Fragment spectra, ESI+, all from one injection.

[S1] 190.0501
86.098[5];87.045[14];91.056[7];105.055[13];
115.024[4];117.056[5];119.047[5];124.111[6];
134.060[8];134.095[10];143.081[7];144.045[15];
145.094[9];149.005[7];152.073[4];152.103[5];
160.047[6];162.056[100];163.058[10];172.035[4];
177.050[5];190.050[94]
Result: Peaks explained: 162.056 C9H8NO2+, 144.045 C9H6NO+, 134.060 C8H8NO+. Likely formula C10H7NO3 ([M+H]+, ion C10H8NO3+). Retention time: 1.7 min.

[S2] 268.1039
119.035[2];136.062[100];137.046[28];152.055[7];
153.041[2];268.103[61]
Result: Main product ions: 137.046 C5H5N4O+, 136.062 C5H6N5+. The ion is C10H14N5O4+. Likely class: Purine nucleosides. Retention time: 0.6 min.

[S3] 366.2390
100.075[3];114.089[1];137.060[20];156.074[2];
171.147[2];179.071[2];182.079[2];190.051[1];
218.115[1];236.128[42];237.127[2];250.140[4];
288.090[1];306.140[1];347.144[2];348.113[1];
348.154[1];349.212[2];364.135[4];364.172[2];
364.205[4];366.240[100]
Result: Fragments: 236.128 C13H18NO3+, 137.060 C8H9O2+, 100.075 C5H10NO+. Likely formula C19H31N3O4 ([M+H]+, ion C19H32N3O4+). Likely class: Phenols. Retention time: 1.8 min.
Ranked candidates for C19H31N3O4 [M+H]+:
- 0.20 COc1cc(CCC(=O)NCCCNCCCCNC(C)=O)ccc1O (in silico)
- 0.80 none of these

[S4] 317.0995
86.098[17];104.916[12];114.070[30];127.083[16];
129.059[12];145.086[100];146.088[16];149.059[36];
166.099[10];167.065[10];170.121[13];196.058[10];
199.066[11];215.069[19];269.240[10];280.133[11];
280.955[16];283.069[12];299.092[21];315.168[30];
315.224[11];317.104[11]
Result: No confident match or formula. Retention time: 1.3 min.

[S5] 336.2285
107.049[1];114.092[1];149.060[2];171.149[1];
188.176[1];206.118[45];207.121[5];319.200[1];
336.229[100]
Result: Main product ions: 206.118 C12H16NO2+, 149.060 C9H9O2+. Likely formula C18H29N3O3 ([M+H]+, ion C18H30N3O3+). Likely class: Phenols. Retention time: 1.7 min.
Ranked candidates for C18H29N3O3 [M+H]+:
- 0.22 CC(=O)NCCCCNCCCNC(=O)CCc1ccc(O)cc1 (in silico)
- 0.78 none of these

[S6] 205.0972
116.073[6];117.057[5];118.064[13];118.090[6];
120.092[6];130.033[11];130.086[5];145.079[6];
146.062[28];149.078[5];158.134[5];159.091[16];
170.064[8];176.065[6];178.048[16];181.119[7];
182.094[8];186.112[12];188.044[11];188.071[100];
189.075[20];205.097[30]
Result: Peaks explained: 188.071 C11H10NO2+, 159.091 C10H11N2+. Likely formula C11H12N2O2 ([M+H]+, ion C11H13N2O2+). Retention time: 1.5 min.
Ranked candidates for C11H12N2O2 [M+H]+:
- 0.19 Tryptophan, NC(Cc1c[nH]c2ccccc12)C(=O)O
- 0.04 2-(1H-indol-3-ylmethylamino)acetic acid, O=C(O)CNCc1c[nH]c2ccccc12
- 0.77 none of these

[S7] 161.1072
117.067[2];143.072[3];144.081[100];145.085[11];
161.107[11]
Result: The ion is C10H13N2+. Likely class: Indoles and derivatives. Retention time: 1.7 min.

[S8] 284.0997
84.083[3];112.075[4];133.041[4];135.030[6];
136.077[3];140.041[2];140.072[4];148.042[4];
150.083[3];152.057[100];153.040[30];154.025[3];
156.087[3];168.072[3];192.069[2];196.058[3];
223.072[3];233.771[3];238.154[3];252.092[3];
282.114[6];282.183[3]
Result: Peaks explained: 153.040 C5H5N4O2+, 152.057 C5H6N5O+, 135.030 C5H3N4O+. Likely formula C10H13N5O5 ([M+H]+, ion C10H14N5O5+). Likely class: Purine nucleosides. Retention time: 0.6 min.
Ranked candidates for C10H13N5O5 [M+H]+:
- 0.40 Guanosine, Nc1nc2c(ncn2C2OC(CO)C(O)C2O)c(=O)[nH]1
- 0.60 none of these

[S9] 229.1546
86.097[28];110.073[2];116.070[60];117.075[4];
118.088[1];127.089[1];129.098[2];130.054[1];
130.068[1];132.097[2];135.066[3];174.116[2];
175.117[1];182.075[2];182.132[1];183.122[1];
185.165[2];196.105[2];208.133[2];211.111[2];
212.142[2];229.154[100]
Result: Peaks explained: 116.070 C5H10NO2+, 86.097 C5H12N+. Likely formula C11H20N2O3 ([M+H]+, ion C11H21N2O3+). Likely class: Carboxylic acids and derivatives. Retention time: 1.6 min.
Ranked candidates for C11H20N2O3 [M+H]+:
- 0.09 H-Ile-Pro-OH, CCC(C)C(N)C(=O)N1CCCC1C(=O)O
- 0.09 Leucylproline, CC(C)CC(N)C(=O)N1CCCC1C(=O)O
- 0.82 none of these

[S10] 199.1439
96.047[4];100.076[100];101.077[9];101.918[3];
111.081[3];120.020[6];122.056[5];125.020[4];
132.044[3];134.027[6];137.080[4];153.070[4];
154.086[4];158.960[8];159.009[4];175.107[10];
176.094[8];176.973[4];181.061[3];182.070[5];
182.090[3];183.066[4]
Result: Fragments: 154.086 C8H12NO2+, 100.076 C5H10NO+. The ion is C10H19N2O2+. Retention time: 0.8 min.

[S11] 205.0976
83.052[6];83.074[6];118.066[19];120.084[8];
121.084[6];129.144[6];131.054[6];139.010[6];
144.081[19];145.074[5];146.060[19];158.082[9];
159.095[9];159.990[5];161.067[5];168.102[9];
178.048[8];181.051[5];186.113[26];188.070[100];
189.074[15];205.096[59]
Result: Fragments: 188.070 C11H10NO2+, 146.060 C9H8NO+, 144.081 C10H10N+, 118.066 C8H8N+. Likely formula C11H12N2O2 ([M+H]+, ion C11H13N2O2+). Retention time: 1.5 min.
Ranked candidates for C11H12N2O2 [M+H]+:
- 0.25 Tryptophan, NC(Cc1c[nH]c2ccccc12)C(=O)O
- 0.14 2-(1H-indol-3-ylmethylamino)acetic acid, O=C(O)CNCc1c[nH]c2ccccc12
- 0.61 none of these

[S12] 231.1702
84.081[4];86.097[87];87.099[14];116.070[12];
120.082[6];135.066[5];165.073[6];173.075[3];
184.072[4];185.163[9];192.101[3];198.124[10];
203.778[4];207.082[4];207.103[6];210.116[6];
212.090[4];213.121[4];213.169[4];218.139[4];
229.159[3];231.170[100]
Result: Fragment formulas: 116.070 C5H10NO2+, 86.097 C5H12N+, 84.081 C5H10N+. Likely formula C11H22N2O3 ([M+H]+, ion C11H23N2O3+). Likely class: Carboxylic acids and derivatives. Retention time: 1.5 min.

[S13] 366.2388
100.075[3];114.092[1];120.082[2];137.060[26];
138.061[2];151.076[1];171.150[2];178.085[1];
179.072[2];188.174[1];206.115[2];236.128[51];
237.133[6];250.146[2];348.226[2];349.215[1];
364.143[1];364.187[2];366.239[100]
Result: Main product ions: 236.128 C13H18NO3+, 171.150 C9H19N2O+, 137.060 C8H9O2+, 100.075 C5H10NO+. Likely formula C19H31N3O4 ([M+H]+, ion C19H32N3O4+). Retention time: 1.8 min.

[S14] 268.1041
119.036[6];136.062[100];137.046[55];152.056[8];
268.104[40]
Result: Fragment formulas: 152.056 C5H6N5O+, 137.046 C5H5N4O+, 119.036 C5H3N4+. The ion is C10H14N5O4+. Likely class: Purine nucleosides. Retention time: 0.6 min.

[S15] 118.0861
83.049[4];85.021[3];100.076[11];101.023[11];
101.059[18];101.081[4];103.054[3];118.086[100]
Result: Fragments: 101.059 C5H9O2+, 100.076 C5H10NO+. The ion is C5H12NO2+. Retention time: 0.5 min.

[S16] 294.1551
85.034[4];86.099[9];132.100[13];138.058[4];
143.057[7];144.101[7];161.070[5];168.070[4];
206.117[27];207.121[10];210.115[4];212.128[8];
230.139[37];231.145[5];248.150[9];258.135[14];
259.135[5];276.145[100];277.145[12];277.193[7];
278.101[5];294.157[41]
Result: Fragment formulas: 276.145 C12H22NO6+, 258.135 C12H20NO5+, 230.139 C11H20NO4+. Likely formula C12H23NO7 ([M+H]+, ion C12H24NO7+). Retention time: 0.5 min.
Ranked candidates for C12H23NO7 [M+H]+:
- 0.06 CC(C)CC(NC(C=O)C(O)C(O)C(O)CO)C(=O)O
- 0.05 CC(C)CC(NCC(=O)C(O)C(O)C(O)CO)C(=O)O
- 0.89 none of these

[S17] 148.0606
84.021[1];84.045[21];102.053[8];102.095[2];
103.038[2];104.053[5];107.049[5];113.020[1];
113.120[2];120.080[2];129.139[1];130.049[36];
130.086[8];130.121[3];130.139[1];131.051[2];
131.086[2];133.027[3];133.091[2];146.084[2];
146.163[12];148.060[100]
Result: Likely formula C5H9NO4 ([M+H]+, ion C5H10NO4+). Retention time: 0.4 min.
Ranked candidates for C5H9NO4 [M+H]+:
- 0.25 glutamic acid, NC(CCC(=O)O)C(=O)O
- 0.07 4-Hydroxyglutamate semialdehyde, NC(CC(O)C=O)C(=O)O
- 0.68 none of these

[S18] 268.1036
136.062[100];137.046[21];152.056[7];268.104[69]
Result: Fragments: 152.056 C5H6N5O+, 137.046 C5H5N4O+, 136.062 C5H6N5+. The ion is C10H14N5O4+. Likely class: Purine nucleosides. Retention time: 0.5 min.

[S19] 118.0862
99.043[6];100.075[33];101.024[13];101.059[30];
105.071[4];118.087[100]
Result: Assigned ions: 101.059 C5H9O2+, 100.075 C5H10NO+. The ion is C5H12NO2+. Retention time: 0.4 min.

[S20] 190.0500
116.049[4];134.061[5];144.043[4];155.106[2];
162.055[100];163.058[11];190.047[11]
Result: Assigned ions: 162.055 C9H8NO2+, 144.043 C9H6NO+, 134.061 C8H8NO+, 116.049 C8H6N+. The ion is C10H8NO3+. Likely class: Quinolines and derivatives. Retention time: 1.8 min.

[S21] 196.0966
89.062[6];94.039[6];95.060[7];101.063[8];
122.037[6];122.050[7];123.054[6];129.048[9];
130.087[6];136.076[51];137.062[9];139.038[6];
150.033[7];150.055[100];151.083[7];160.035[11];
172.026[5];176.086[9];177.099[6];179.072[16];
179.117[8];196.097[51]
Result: Assigned ions: 179.072 C10H11O3+, 150.055 C8H8NO2+, 136.076 C8H10NO+, 130.087 C6H12NO2+. Likely formula C10H13NO3 ([M+H]+, ion C10H14NO3+). Retention time: 1.5 min.

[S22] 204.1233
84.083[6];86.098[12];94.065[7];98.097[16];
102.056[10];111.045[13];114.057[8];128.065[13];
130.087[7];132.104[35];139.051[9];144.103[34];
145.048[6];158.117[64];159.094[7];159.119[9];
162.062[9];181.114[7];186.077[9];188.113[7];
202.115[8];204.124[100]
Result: Peaks explained: 158.117 C8H16NO2+, 144.103 C7H14NO2+. The ion is C9H18NO4+. Likely class: Carboxylic acids and derivatives. Retention time: 0.5 min.

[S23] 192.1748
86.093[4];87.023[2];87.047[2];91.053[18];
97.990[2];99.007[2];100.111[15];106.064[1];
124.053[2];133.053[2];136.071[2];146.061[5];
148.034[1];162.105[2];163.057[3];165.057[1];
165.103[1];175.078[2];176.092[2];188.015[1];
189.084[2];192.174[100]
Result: Main product ions: 106.064 C7H8N+, 100.111 C6H14N+, 91.053 C7H7+. The ion is C13H22N+. Likely class: Benzene and substituted derivatives. Retention time: 1.8 min.

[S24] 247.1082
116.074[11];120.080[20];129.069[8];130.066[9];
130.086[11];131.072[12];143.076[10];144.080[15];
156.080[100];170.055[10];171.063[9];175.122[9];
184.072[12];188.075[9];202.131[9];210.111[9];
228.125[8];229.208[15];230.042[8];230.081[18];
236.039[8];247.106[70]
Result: Assigned ions: 156.080 C11H10N+, 120.080 C8H10N+. The ion is C13H15N2O3+. Retention time: 1.7 min.

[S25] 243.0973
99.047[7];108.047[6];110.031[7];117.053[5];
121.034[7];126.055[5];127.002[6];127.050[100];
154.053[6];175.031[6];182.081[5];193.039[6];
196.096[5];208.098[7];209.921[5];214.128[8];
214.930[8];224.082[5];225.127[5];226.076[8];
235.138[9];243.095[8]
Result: Assigned ions: 127.050 C5H7N2O2+, 127.002 C5H3O4+. Likely formula C10H14N2O5 ([M+H]+, ion C10H15N2O5+). Retention time: 0.9 min.
Ranked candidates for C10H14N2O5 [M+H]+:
- 0.10 Thymidine, Cc1cn(C2CC(O)C(CO)O2)c(=O)[nH]c1=O
- 0.90 none of these

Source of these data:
Organism or sample type: Mus musculus
Mass spectrometer: maXis
Preparation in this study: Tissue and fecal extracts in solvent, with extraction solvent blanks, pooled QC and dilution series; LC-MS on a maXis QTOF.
Run details: treatment: Streptococcus with PIC; material: cecum
Project: CalTech murine model autism study
MassIVE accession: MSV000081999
